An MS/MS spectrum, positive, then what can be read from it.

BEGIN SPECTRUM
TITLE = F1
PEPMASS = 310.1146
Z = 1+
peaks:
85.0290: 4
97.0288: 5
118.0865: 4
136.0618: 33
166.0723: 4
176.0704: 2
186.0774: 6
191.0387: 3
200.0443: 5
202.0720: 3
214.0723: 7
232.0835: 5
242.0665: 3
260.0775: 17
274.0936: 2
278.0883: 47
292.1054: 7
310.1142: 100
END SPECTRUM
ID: Tentative composition C12H16N5O5+. Estimated probability 0.65. Eluted at 71 s.
Annotated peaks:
310.1142: precursor
292.1054: C12H14N5O4+ loss of H2O
278.0883: C11H12N5O4+ loss of CH4O
274.0936: C12H12N5O3+ loss of 2 H2O
260.0775: C11H10N5O3+ loss of CH6O2
232.0835: C10H10N5O2+ loss of C2H6O3
136.0618: C5H6N5+
118.0865: C5H12NO2+
97.0288: C5H5O2+
85.0290: C4H5O2+

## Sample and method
Mass spectrometer: Q Exactive
Run type: medium control
Medium: YMS
Extract: methanol
Dataset: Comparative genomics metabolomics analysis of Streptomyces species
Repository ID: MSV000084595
